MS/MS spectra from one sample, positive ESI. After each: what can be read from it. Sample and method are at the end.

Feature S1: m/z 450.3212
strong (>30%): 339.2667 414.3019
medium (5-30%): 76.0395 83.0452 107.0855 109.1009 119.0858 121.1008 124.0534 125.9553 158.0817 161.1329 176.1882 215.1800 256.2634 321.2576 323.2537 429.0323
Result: [M+H]+ of C26H43NO5: Glycoursodeoxycholic acid, CC(CCC(=O)NCC(=O)O)C1CCC2C3C(O)CC4CC(O)CCC4(C)C3CCC12C, or an isomer much like it. Likely class: Steroids and steroid derivatives. Retention time: 3.6 min.
Annotated peaks: 76.0395: C2H6NO2+; 107.0855: C8H11+; 109.1009: C8H13+; 119.0858: C9H11+; 121.1008: C9H13+; 158.0817: C7H12NO3+; 161.1329: C12H17+; 215.1800: C16H23+; 256.2634: C16H34NO+ (C10H10O4 lost); 321.2576: C24H33+ (C2H11NO5 lost); 414.3019: C26H40NO3+ (2 H2O lost)
Chance of each structure for C26H43NO5 [M+H]+: glycodeoxycholic acid, CC(CCC(=O)NCC(=O)O)C1CCC2C3CCC4CC(O)CCC4(C)C3CC(O)C12C: 0.30; Glycoursodeoxycholic acid, CC(CCC(=O)NCC(=O)O)C1CCC2C3C(O)CC4CC(O)CCC4(C)C3CCC12C: 0.11; other: 0.59

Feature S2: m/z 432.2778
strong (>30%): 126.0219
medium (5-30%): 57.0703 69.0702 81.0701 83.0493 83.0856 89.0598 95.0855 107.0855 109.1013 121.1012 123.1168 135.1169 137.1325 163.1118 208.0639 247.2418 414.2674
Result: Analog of FA 18:2 amide of taurine; mass difference +44.0262, +C2H4O. That gives C22H41NO5S ([M+H]+). The link is tentative. Retention time: 3.2 min.
Annotated peaks: 57.0703: C4H9+; 69.0702: C5H9+; 81.0701: C6H9+; 83.0856: C6H11+; 95.0855: C7H11+; 107.0855: C8H11+; 109.1013: C8H13+; 121.1012: C9H13+; 123.1168: C9H15+; 126.0219: C2H8NO3S+; 135.1169: C10H15+; 137.1325: C10H17+; 163.1118: C11H15O+

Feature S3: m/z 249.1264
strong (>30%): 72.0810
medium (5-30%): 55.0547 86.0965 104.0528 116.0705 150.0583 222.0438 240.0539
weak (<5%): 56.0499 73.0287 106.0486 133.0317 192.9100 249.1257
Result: [M+H]+ of C10H20N2O3S; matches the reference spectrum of CSCCC(NC(=O)C(N)C(C)C)C(=O)O. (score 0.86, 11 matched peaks). Retention time: 0.6 min.
Annotated peaks: 55.0547: C4H7+ (C6H14N2O3S lost); 56.0499: C3H6N+ (C7H15NO3S lost); 72.0810: C4H10N+ valine immonium; 86.0965: C5H12N+ (C5H9NO3S lost); 104.0528: C4H10NS+ (C6H11NO3 lost); 133.0317: C5H9O2S+ (*C(CCSC)C(=O)O); 150.0583: C5H12NO2S+ (*NC(CCSC)C(=O)O); 249.1257: C10H21N2O3S+ precursor

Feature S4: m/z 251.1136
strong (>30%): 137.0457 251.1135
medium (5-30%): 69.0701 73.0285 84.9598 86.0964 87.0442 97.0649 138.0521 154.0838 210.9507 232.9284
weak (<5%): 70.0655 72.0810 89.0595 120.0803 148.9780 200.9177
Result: C11H15N4O3+; most likely C11H14N4O3 as [M+H]+. No structure assigned. Retention time: 1.0 min.
Annotated peaks: 69.0701: C5H9+ (C6H6N4O3 lost); 73.0285: C3H5O2+ (C8H10N4O lost); 86.0964: C5H12N+ (C6H3N3O3 lost); 87.0442: C4H7O2+ (C7H8N4O lost); 97.0649: C6H9O+ (C5H6N4O2 lost); 137.0457: C5H5N4O+ (C6H10O2 lost); 251.1135: C11H15N4O3+ precursor

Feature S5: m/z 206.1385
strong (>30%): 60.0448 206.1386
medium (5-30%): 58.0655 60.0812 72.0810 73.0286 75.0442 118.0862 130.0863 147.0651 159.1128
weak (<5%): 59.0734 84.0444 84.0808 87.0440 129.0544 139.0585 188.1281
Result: The ion is C9H20NO4+. Retention time: 0.3 min.
Annotated peaks: 58.0655: C3H8N+ (C6H12O4 lost); 60.0448: C2H6NO+ (C7H14O3 lost); 60.0812: C3H10N+ (C6H10O4 lost); 72.0810: C4H10N+ (C5H10O4 lost); 73.0286: C3H5O2+ (C6H15NO2 lost); 75.0442: C3H7O2+ (C6H13NO2 lost); 84.0444: C4H6NO+ (C5H14O3 lost); 84.0808: C5H10N+ (C4H10O4 lost); 87.0440: C4H7O2+ (C5H13NO2 lost); 118.0862: C5H12NO2+ (C4H8O2 lost); 129.0544: C6H9O3+ (C3H11NO lost); 130.0863: C6H12NO2+ (C3H8O2 lost); 147.0651: C6H11O4+ (C3H9N lost); 188.1281: C9H18NO3+ (H2O lost); 206.1386: C9H20NO4+ precursor

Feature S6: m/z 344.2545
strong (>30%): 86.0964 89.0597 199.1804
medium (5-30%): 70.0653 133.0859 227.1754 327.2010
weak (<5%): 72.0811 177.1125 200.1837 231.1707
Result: C17H34N3O4+; most likely C17H33N3O4 as [M+H]+. No structure assigned. Retention time: 1.9 min.
Annotated peaks: 70.0653: C4H8N+; 72.0811: C4H10N+; 86.0964: C5H12N+; 199.1804: C11H23N2O+ (C6H11NO3 lost); 227.1754: C12H23N2O2+ (C5H11NO2 lost); 231.1707: C11H23N2O3+ (C6H11NO lost)

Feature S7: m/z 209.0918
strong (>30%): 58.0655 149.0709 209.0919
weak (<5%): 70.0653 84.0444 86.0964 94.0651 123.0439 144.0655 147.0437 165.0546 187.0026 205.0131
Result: Ion formula probably C10H13N2O3+. Retention time: 0.4 min.
Annotated peaks: 58.0655: C3H8N+ (C7H5NO3 lost); 94.0651: C6H8N+ (C4H5NO3 lost); 123.0439: C7H7O2+ (C3H6N2O lost); 149.0709: C8H9N2O+ (C2H4O2 lost); 165.0546: C9H9O3+ (CH4N2 lost); 209.0919: C10H13N2O3+ precursor

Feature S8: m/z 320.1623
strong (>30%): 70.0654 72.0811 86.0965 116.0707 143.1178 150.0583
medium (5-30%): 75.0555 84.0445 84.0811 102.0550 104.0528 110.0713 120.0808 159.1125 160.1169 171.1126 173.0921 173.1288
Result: C13H26N3O4S+; most likely C13H25N3O4S as [M+H]+. No structure assigned. Retention time: 1.6 min.
Annotated peaks: 70.0654: C4H8N+; 72.0811: C4H10N+; 75.0555: C2H7N2O+; 84.0445: C4H6NO+; 84.0811: C5H10N+; 86.0965: C5H12N+; 102.0550: C4H8NO2+; 104.0528: C4H10NS+; 110.0713: C5H8N3+; 116.0707: C5H10NO2+; 120.0808: C8H10N+; 143.1178: C7H15N2O+ (C6H11NO3S lost); 150.0583: C5H12NO2S+ (C8H14N2O2 lost); 159.1125: C7H15N2O2+ (C6H11NO2S lost); 171.1126: C8H15N2O2+ (C5H11NO2S lost); 173.0921: C7H13N2O3+ (C6H13NOS lost); 173.1288: C8H17N2O2+ (C5H9NO2S lost)
Chance of each structure for C13H25N3O4S [M+H]+: Gly-Ile-Met, CCC(C)C(NC(=O)CN)C(=O)NC(CCSC)C(=O)O: 0.18; other: 0.82

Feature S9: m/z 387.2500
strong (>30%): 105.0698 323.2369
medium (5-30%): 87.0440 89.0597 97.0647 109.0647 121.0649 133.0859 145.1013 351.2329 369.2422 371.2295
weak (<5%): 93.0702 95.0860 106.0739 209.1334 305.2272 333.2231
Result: The ion is C22H36NaO4+. Another ion of the same compound would help confirm this. Retention time: 3.5 min.
Annotated peaks: 87.0440: C4H7O2+; 93.0702: C7H9+; 95.0860: C7H11+; 97.0647: C6H9O+; 105.0698: C8H9+; 109.0647: C7H9O+; 121.0649: C8H9O+; 145.1013: C11H13+; 209.1334: C16H17+ (C6H19NaO4 lost)

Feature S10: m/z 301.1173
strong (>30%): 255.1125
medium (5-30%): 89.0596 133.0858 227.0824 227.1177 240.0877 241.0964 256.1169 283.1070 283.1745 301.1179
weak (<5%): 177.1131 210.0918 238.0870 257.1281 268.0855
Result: The ion is C16H17N2O4+. Retention time: 2.5 min.
Annotated peaks: 227.0824: C13H11N2O2+ (C3H6O2 lost); 227.1177: C14H15N2O+ (C2H2O3 lost); 241.0964: C14H13N2O2+ (C2H4O2 lost); 255.1125: C15H15N2O2+ (CH2O2 lost); 283.1070: C16H15N2O3+ (H2O lost); 301.1179: C16H17N2O4+ precursor

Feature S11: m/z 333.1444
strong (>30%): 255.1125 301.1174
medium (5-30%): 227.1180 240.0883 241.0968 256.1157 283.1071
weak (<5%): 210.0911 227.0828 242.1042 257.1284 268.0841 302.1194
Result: C17H21N2O5+; most likely C17H20N2O5 as [M+H]+. No structure assigned. Retention time: 2.5 min.
Annotated peaks: 227.1180: C14H15N2O+ (C3H6O4 lost); 241.0968: C14H13N2O2+ (C3H8O3 lost); 255.1125: C15H15N2O2+ (C2H6O3 lost); 257.1284: C15H17N2O2+ (C2H4O3 lost); 283.1071: C16H15N2O3+ (CH6O2 lost); 301.1174: C16H17N2O4+ (CH4O lost)

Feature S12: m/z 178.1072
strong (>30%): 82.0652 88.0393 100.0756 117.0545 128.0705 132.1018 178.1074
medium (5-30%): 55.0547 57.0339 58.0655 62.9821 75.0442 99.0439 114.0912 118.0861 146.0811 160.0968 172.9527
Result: C7H16NO4+; most likely C7H15NO4 as [M+H]+. No structure assigned. Likely class: Carboxylic acids and derivatives. Retention time: 0.3 min.
Annotated peaks: 55.0547: C4H7+ (C3H9NO4 lost); 57.0339: C3H5O+ (C4H11NO3 lost); 58.0655: C3H8N+ (C4H8O4 lost); 75.0442: C3H7O2+ (C4H9NO2 lost); 82.0652: C5H8N+ (C2H8O4 lost); 88.0393: C3H6NO2+ (C4H10O2 lost); 99.0439: C5H7O2+ (C2H9NO2 lost); 100.0756: C5H10NO+ (C2H6O3 lost); 114.0912: C6H12NO+ (CH2O2 + H2O lost); 117.0545: C5H9O3+ (C2H7NO lost); 118.0861: C5H12NO2+ (C2H4O2 lost); 128.0705: C6H10NO2+ (CH6O2 lost); 132.1018: C6H14NO2+ (CH2O2 lost); 146.0811: C6H12NO3+ (CH4O lost); 160.0968: C7H14NO3+ (H2O lost); 178.1074: C7H16NO4+ precursor

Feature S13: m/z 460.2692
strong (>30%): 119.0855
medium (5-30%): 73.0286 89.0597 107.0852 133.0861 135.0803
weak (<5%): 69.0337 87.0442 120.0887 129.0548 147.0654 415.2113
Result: Ion formula probably C26H38NO6+. Another ion of the same compound would help confirm this. Retention time: 3.7 min.
Annotated peaks: 69.0337: C4H5O+; 73.0286: C3H5O2+; 107.0852: C8H11+; 119.0855: C9H11+; 135.0803: C9H11O+

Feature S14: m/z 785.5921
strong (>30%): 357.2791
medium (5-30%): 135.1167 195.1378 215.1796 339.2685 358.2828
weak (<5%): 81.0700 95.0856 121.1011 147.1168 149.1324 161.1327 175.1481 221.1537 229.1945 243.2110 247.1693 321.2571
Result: The ion is C48H81O8+. Retention time: 4.0 min.
Annotated peaks: 81.0700: C6H9+; 135.1167: C10H15+; 161.1327: C12H17+; 175.1481: C13H19+; 195.1378: C12H19O2+; 215.1796: C16H23+; 221.1537: C14H21O2+; 243.2110: C18H27+; 247.1693: C16H23O2+; 321.2571: C24H33+; 339.2685: C24H35O+; 357.2791: C24H37O2+
Chance of each structure for C24H40O4 [2M+H]+: Deoxycholic acid, CC(CCC(=O)O)C1CCC2C3CCC4CC(O)CCC4(C)C3CC(O)C12C: 0.30; ChenoDeoxyCholic acid, CC(CCC(=O)O)C1CCC2C3C(O)CC4CC(O)CCC4(C)C3CCC12C: 0.13; Hyodeoxycholic acid, CC(CCC(=O)O)C1CCC2C3CC(O)C4CC(O)CCC4(C)C3CCC12C: 0.05; CC(CCC(=O)O)C1CCC2C3CCC4CC(O)CCC4(C)C3C(O)CC12C: 0.04; 1beta,3alpha-Dihydroxy-5beta-cholan-24-oic Acid, CC(CCC(=O)O)C1CCC2C3CCC4CC(O)CC(O)C4(C)C3CCC12C: 0.03; other: 0.45

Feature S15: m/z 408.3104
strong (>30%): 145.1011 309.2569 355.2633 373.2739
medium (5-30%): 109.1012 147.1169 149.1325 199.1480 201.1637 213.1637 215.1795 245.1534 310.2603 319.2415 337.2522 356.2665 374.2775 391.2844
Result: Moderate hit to 12-Ketolithocholic acid, C1CC2C(CC(=O)C3(C)C(C(C)CCC(=O)O)CCC23)C2(C)CCC(O)CC12; C24H38O4 as [M+NH4]+. The formula is firmer than the structure. Retention time: 3.7 min.
Annotated peaks: 109.1012: C8H13+; 145.1011: C11H13+; 147.1169: C11H15+; 149.1325: C11H17+; 199.1480: C15H19+; 201.1637: C15H21+; 213.1637: C16H21+ (C8H21NO4 lost); 215.1795: C16H23+ (C8H19NO4 lost); 309.2569: C23H33+ (CH9NO4 lost); 337.2522: C24H33O+ (H9NO3 lost); 355.2633: C24H35O2+ (2 H2O + NH3 lost); 373.2739: C24H37O3+ (H2O + NH3 lost); 391.2844: C24H39O4+ (NH3 lost)

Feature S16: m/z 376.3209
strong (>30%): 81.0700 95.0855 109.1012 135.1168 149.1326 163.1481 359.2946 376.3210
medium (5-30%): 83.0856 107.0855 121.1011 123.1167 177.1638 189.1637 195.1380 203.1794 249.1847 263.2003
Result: The ion is C24H42NO2+. Retention time: 3.5 min.
Annotated peaks: 81.0700: C6H9+; 83.0856: C6H11+; 95.0855: C7H11+; 107.0855: C8H11+; 109.1012: C8H13+; 121.1011: C9H13+; 123.1167: C9H15+; 135.1168: C10H15+; 149.1326: C11H17+; 163.1481: C12H19+; 177.1638: C13H21+ (C11H21NO2 lost); 189.1637: C14H21+ (C10H21NO2 lost); 195.1380: C12H19O2+ (C12H23N lost); 203.1794: C15H23+ (C9H19NO2 lost); 249.1847: C16H25O2+ (C8H17N lost); 263.2003: C17H27O2+ (C7H15N lost); 359.2946: C24H39O2+ (NH3 lost); 376.3210: C24H42NO2+ precursor

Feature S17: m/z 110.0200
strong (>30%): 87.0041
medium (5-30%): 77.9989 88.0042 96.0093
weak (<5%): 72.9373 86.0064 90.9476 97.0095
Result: No confident match or formula. Retention time: 4.0 min.

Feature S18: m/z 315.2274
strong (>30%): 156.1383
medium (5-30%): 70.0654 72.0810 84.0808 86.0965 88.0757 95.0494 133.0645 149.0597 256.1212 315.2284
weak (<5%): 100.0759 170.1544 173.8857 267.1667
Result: C16H31N2O4+; most likely C16H30N2O4 as [M+H]+. No structure assigned. Retention time: 2.1 min.
Annotated peaks: 70.0654: C4H8N+; 72.0810: C4H10N+; 84.0808: C5H10N+; 86.0965: C5H12N+; 88.0757: C4H10NO+; 95.0494: C6H7O+; 100.0759: C5H10NO+; 133.0645: C9H9O+ (C7H22N2O3 lost); 149.0597: C9H9O2+ (C7H22N2O2 lost); 156.1383: C9H18NO+ (C7H13NO3 lost); 315.2284: C16H31N2O4+ precursor

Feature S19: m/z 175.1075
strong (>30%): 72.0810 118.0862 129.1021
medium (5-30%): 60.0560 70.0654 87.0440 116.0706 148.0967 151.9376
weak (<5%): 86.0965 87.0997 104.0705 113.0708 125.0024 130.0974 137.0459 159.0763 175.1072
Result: Level 2: Gly-Val | C7H14N2O3 | [M+H]+ | CC(C)C(NC(=O)CN)C(=O)O Regioisomers cannot be ruled out by MS2. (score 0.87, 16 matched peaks). Retention time: 0.4 min.
Annotated peaks: 70.0654: C4H8N+ (C3H7NO3 lost); 72.0810: C4H10N+ valine immonium; 86.0965: C5H12N+ (C2H3NO3 lost); 87.0440: C4H7O2+ (C3H8N2O lost); 104.0705: C4H10NO2+ (C3H5NO lost); 113.0708: C5H9N2O+ (C2H6O2 lost); 116.0706: C5H10NO2+ (*NC(C(=O)O)C(C)C); 118.0862: C5H12NO2+ (*NC(C(=O)O)C(C)C); 129.1021: C6H13N2O+ (CH2O2 lost); 159.0763: C6H11N2O3+ (CH4 lost); 175.1072: C7H15N2O3+ precursor

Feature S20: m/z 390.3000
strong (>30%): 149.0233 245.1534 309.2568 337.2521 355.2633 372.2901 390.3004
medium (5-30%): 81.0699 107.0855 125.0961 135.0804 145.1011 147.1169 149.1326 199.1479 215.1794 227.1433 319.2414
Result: The ion is C24H40NO3+. Retention time: 2.9 min.
Annotated peaks: 81.0699: C6H9+; 107.0855: C8H11+; 125.0961: C8H13O+; 135.0804: C9H11O+; 145.1011: C11H13+; 147.1169: C11H15+; 149.0233: C8H5O3+; 149.1326: C11H17+; 199.1479: C15H19+ (C9H21NO3 lost); 215.1794: C16H23+ (C8H17NO3 lost); 245.1534: C16H21O2+ (C8H19NO lost); 309.2568: C23H33+ (CH7NO3 lost); 319.2414: C24H31+ (H9NO3 lost); 337.2521: C24H33O+ (2 H2O + NH3 lost); 355.2633: C24H35O2+ (H2O + NH3 lost); 372.2901: C24H38NO2+ (H2O lost); 390.3004: C24H40NO3+ precursor

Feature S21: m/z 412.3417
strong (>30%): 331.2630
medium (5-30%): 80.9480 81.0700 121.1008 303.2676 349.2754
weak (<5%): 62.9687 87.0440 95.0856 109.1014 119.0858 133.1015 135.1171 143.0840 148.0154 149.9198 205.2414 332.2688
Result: C24H46NO4+; most likely C24H42O4 as [M+NH4]+. No structure assigned. Retention time: 4.1 min.
Annotated peaks: 81.0700: C6H9+; 95.0856: C7H11+; 109.1014: C8H13+; 121.1008: C9H13+; 303.2676: C21H35O+ (C3H11NO3 lost); 331.2630: C22H35O2+ (C2H11NO2 lost)

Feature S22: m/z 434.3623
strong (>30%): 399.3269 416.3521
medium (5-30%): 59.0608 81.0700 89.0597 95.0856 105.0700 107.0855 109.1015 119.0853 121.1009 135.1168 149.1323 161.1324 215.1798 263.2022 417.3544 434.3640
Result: The ion is C27H48NO3+. Retention time: 3.7 min.
Annotated peaks: 81.0700: C6H9+; 95.0856: C7H11+; 105.0700: C8H9+; 107.0855: C8H11+; 109.1015: C8H13+; 119.0853: C9H11+; 121.1009: C9H13+; 135.1168: C10H15+; 149.1323: C11H17+; 161.1324: C12H17+; 215.1798: C16H23+; 399.3269: C27H43O2+ (H2O + NH3 lost); 416.3521: C27H46NO2+ (H2O lost); 434.3640: C27H48NO3+ precursor

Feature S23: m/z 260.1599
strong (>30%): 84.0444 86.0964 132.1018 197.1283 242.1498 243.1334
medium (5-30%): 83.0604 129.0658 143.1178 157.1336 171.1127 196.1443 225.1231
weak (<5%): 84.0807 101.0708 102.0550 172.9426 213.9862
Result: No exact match. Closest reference: gamma-Glutamylleucine, CC(C)CC(NC(=O)CCC(N)C(=O)O)C(=O)O ([M+H]+ 261.1445), shifted by -0.9840 (+HN -O). Formula C11H21N3O4, [M+H]+. The link is tentative. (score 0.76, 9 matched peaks). Retention time: 0.5 min.
Annotated peaks: 83.0604: C4H7N2+ (C7H15NO4 lost); 84.0444: C4H6NO+ (C7H16N2O3 lost); 86.0964: C5H12N+ (C6H10N2O4 lost); 101.0708: C4H9N2O+ (C7H13NO3 lost); 102.0550: C4H8NO2+ (C7H14N2O2 lost); 129.0658: C5H9N2O2+ (C6H13NO2 lost); 132.1018: C6H14NO2+ (C5H8N2O2 lost); 197.1283: C10H17N2O2+ (CH5NO2 lost); 242.1498: C11H20N3O3+ (H2O lost); 243.1334: C11H19N2O4+ (NH3 lost)

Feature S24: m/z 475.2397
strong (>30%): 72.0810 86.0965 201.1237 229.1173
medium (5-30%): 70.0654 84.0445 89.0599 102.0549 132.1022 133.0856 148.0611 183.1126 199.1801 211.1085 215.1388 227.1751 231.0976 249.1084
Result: The ion is C20H35N4O9+. Likely class: Polypeptides. Retention time: 1.6 min.
Annotated peaks: 70.0654: C4H8N+; 72.0810: C4H10N+; 84.0445: C4H6NO+; 86.0965: C5H12N+; 89.0599: C4H9O2+; 102.0549: C4H8NO2+; 132.1022: C6H14NO2+; 133.0856: C6H13O3+; 148.0611: C5H10NO4+; 183.1126: C9H15N2O2+; 199.1801: C11H23N2O+; 201.1237: C9H17N2O3+; 211.1085: C10H15N2O3+; 215.1388: C10H19N2O3+; 227.1751: C12H23N2O2+; 229.1173: C10H17N2O4+; 231.0976: C9H15N2O5+; 249.1084: C9H17N2O6+

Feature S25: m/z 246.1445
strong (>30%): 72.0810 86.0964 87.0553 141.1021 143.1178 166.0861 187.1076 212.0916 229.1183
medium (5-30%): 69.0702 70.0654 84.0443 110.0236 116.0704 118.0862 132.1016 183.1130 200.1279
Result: Level 3: related to the [M+H]+ ion of aspartylleucine, CC(C)CC(NC(=O)C(N)CC(=O)O)C(=O)O, with +HN -O (-0.9840 Da). Formula C10H19N3O4, [M+H]+. The formula is firmer than the structure. Retention time: 0.4 min.
Annotated peaks: 69.0702: C5H9+ (C5H11N3O4 lost); 70.0654: C4H8N+ (C6H12N2O4 lost); 72.0810: C4H10N+ (C6H10N2O4 lost); 84.0443: C4H6NO+ (C6H14N2O3 lost); 86.0964: C5H12N+ (C5H8N2O4 lost); 87.0553: C3H7N2O+ (C7H13NO3 lost); 110.0236: C5H4NO2+ (C5H16N2O2 lost); 116.0704: C5H10NO2+ (C5H10N2O2 lost); 132.1016: C6H14NO2+ (C4H6N2O2 lost); 141.1021: C7H13N2O+ (C3H7NO3 lost); 143.1178: C7H15N2O+ (C3H5NO3 lost); 166.0861: C9H12NO2+ (CH8N2O2 lost); 183.1130: C9H15N2O2+ (CH5NO2 lost); 187.1076: C8H15N2O3+ (C2H5NO lost); 229.1183: C10H17N2O4+ (NH3 lost)

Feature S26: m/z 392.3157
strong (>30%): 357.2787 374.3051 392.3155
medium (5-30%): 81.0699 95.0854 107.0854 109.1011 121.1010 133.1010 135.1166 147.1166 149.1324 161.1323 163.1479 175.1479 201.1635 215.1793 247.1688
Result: The ion is C24H42NO3+. Retention time: 3.1 min.
Annotated peaks: 81.0699: C6H9+; 95.0854: C7H11+; 107.0854: C8H11+; 109.1011: C8H13+; 121.1010: C9H13+; 133.1010: C10H13+; 135.1166: C10H15+; 147.1166: C11H15+; 149.1324: C11H17+; 161.1323: C12H17+; 163.1479: C12H19+; 175.1479: C13H19+; 201.1635: C15H21+ (C9H21NO3 lost); 215.1793: C16H23+ (C8H19NO3 lost); 247.1688: C16H23O2+ (C8H19NO lost); 357.2787: C24H37O2+ (H2O + NH3 lost); 374.3051: C24H40NO2+ (H2O lost); 392.3155: C24H42NO3+ precursor

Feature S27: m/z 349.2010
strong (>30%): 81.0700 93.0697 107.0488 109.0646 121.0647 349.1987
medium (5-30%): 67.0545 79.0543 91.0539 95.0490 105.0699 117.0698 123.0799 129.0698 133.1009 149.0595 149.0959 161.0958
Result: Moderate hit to 2(3H)-Furanone, 5-[4-[1-(acetyloxy)-4-oxo-5-[(2Z)-2-penten-1-yl]-2-cyclopenten-1-yl]butyl]dihydro-, C(CCC1(OC(C)=O)C=CC(=O)C1CC=CCC)CC1CCC(=O)O1; C20H28O5 as [M+H]+. The formula is firmer than the structure. Retention time: 2.7 min.
Annotated peaks: 67.0545: C5H7+; 79.0543: C6H7+; 81.0700: C6H9+; 91.0539: C7H7+; 93.0697: C7H9+; 95.0490: C6H7O+; 105.0699: C8H9+; 107.0488: C7H7O+; 109.0646: C7H9O+; 117.0698: C9H9+; 121.0647: C8H9O+; 123.0799: C8H11O+; 129.0698: C10H9+; 133.1009: C10H13+; 161.0958: C11H13O+ (C9H16O4 lost); 349.1987: C20H29O5+ precursor

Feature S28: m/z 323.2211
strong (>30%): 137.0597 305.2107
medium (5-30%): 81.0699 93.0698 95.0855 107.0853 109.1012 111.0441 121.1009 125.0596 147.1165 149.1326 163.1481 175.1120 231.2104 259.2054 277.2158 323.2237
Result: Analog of 5-(1,2,4a,5-tetramethyl-7-oxo-3,4,8,8a-tetrahydro-2H-naphthalen-1-yl)-3-methylpentanoic acid (CC1=CC(=O)CC2C1(C)CCC(C)C2(C)CCC(C)CC(=O)O); mass difference +1.9793, +O -CH2. Likely C19H30O4, observed as [M+H]+. Treat the relationship as a lead only. Retention time: 3.9 min.
Annotated peaks: 81.0699: C6H9+; 93.0698: C7H9+; 95.0855: C7H11+; 107.0853: C8H11+; 109.1012: C8H13+; 111.0441: C6H7O2+; 121.1009: C9H13+; 125.0596: C7H9O2+ (C12H22O2 lost); 137.0597: C8H9O2+ (C11H22O2 lost); 147.1165: C11H15+ (C8H16O4 lost); 149.1326: C11H17+ (C8H14O4 lost); 163.1481: C12H19+ (C7H12O4 lost); 175.1120: C12H15O+ (C7H16O3 lost); 259.2054: C18H27O+ (CH2O2 + H2O lost); 305.2107: C19H29O3+ (H2O lost); 323.2237: C19H31O4+ precursor

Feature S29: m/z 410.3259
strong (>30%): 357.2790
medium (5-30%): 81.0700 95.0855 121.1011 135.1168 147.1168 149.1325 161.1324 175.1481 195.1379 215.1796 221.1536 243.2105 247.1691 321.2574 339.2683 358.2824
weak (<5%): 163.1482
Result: [M+NH4]+ of C24H40O4: ChenoDeoxyCholic acid, CC(CCC(=O)O)C1CCC2C3C(O)CC4CC(O)CCC4(C)C3CCC12C, or an isomer much like it. Likely class: Steroids and steroid derivatives. Retention time: 4.0 min.
Annotated peaks: 81.0700: C6H9+; 95.0855: C7H11+; 121.1011: C9H13+; 135.1168: C10H15+; 147.1168: C11H15+; 149.1325: C11H17+; 161.1324: C12H17+; 163.1482: C12H19+; 175.1481: C13H19+; 195.1379: C12H19O2+; 215.1796: C16H23+ (C8H21NO4 lost); 221.1536: C14H21O2+ (C10H23NO2 lost); 321.2574: C24H33+ (H11NO4 lost); 339.2683: C24H35O+ (H9NO3 lost); 357.2790: C24H37O2+ (2 H2O + NH3 lost)
Chance of each structure for C24H40O4 [M+NH4]+: Deoxycholic acid, CC(CCC(=O)O)C1CCC2C3CCC4CC(O)CCC4(C)C3CC(O)C12C: 0.30; ChenoDeoxyCholic acid, CC(CCC(=O)O)C1CCC2C3C(O)CC4CC(O)CCC4(C)C3CCC12C: 0.11; Hyodeoxycholic acid, CC(CCC(=O)O)C1CCC2C3CC(O)C4CC(O)CCC4(C)C3CCC12C: 0.09; 11beta,12beta-Dihydroxy-5beta-cholan-24-oic Acid, CC(CCC(=O)O)C1CCC2C3CCC4CCCCC4(C)C3C(O)C(O)C12C: 0.05; CC(CCC(=O)O)C1CCC2C3CCC4CC(O)CCC4(C)C3C(O)CC12C: 0.05; other: 0.40

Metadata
Source given for the study: environmental samples
Mass spectrometer: Q Exactive
Preparation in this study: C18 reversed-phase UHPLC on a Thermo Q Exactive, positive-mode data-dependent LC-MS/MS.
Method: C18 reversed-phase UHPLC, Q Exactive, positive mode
Title: EMP 500 Metabolomics
